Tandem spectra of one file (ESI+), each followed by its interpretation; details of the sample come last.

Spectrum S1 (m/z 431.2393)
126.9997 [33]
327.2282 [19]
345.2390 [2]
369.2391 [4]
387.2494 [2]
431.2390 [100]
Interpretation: Ion C23H36NaO6+, likely [M+Na]+ of C23H36O6; structure open. Confidence 0.96. tR 7.8 min.
Ranked candidates for C23H36O6 [M+Na]+: CC1CCC2(C)C(COC(=O)CC(=O)O)=CCCC2C1(C)CCC1COC(O)C1, p=0.10; CC(=CCOC(=O)CC(=O)O)CCC1C(C)=CCC2C(C)(C)C(O)C(O)CC12C (in silico), p=0.03; other, p=0.87

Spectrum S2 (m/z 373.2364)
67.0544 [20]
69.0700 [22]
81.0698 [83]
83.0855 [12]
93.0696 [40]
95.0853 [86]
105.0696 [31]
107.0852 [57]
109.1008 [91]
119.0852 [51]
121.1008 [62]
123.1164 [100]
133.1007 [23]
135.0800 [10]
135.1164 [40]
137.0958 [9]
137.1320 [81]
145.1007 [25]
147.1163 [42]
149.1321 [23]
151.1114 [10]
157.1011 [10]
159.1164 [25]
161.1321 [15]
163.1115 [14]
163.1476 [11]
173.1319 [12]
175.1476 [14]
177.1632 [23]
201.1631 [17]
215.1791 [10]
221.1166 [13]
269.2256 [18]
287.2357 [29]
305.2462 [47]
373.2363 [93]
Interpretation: Ion formula C23H33O4+; adduct and structure open. Confidence 0.91. tR 7.8 min.

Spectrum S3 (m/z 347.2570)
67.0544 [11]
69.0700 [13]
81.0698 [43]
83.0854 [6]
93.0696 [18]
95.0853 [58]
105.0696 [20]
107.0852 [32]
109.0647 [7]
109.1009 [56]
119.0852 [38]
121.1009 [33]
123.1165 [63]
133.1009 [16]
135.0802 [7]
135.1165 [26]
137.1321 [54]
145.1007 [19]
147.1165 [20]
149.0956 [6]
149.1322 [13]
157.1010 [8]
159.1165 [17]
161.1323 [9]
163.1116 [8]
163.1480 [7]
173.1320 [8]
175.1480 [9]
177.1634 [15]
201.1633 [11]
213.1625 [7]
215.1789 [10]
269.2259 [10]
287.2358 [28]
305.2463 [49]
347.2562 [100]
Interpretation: Formula only (level 4): ion C22H35O3+; adduct uncertain. tR 7.8 min.

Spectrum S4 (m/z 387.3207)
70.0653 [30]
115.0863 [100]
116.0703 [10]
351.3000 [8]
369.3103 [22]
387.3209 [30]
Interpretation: Tentative: 3-hydroxyhexadecanoyl ornithine (C21H42N2O4, [M+H]+), CCCCCCCCCCCCCC(O)CC(=O)NC(CCCN)C(=O)O, or a close isomer. Alternative with the same formula: (3-hydroxypentadecanoyl)lysine. tR 8.1 min.

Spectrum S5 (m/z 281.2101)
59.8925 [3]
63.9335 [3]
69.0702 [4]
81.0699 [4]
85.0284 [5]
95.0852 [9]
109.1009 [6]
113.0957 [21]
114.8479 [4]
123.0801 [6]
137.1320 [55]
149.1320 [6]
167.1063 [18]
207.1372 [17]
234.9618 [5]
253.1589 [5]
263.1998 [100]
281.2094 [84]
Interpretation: Ion C17H29O3+, likely [M+H]+ of C17H28O3; structure open. Confidence 0.70. tR 8.1 min.

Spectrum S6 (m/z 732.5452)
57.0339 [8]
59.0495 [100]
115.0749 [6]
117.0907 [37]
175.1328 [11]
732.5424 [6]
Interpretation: [M+NH4]+ of C36H74O13: PPG (12), CC(O)COC(C)COC(C)COC(C)COC(C)COC(C)COC(C)COC(C)COC(C)COC(C)COC(C)COC(C)CO. Confidence 0.95. tR 8.3 min.
Ranked candidates for C36H74O13 [M+NH4]+: PPG (12), CC(O)COC(C)COC(C)COC(C)COC(C)COC(C)COC(C)COC(C)COC(C)COC(C)COC(C)COC(C)CO, p=0.95; other, p=0.05

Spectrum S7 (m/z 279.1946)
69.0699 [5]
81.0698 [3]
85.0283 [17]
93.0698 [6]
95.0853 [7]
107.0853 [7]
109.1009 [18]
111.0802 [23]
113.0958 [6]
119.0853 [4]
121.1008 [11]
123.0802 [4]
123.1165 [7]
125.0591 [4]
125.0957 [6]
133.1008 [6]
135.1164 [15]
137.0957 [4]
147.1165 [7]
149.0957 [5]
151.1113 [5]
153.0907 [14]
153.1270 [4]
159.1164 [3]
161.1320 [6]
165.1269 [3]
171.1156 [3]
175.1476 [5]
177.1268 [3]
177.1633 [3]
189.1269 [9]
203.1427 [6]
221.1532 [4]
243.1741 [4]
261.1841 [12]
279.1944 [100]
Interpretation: Ion formula C17H27O3+; adduct and structure open. Confidence 1.00. tR 8.5 min.

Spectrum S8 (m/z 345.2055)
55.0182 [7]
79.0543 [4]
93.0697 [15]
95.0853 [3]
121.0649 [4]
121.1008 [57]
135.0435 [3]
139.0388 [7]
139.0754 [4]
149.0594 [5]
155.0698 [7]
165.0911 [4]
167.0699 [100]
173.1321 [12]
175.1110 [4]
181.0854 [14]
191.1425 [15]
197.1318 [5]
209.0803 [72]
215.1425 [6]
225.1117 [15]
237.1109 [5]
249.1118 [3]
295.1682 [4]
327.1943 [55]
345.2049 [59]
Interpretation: Ion formula C21H29O4+; adduct and structure open. Confidence 0.98. tR 8.6 min.

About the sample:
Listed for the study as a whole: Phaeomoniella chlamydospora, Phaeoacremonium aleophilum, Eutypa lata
Acquired on: Q Exactive
Material: fungal culture extract
Project: Fungal Siderophores
Keywords: Wine, Fungus, Siderophore
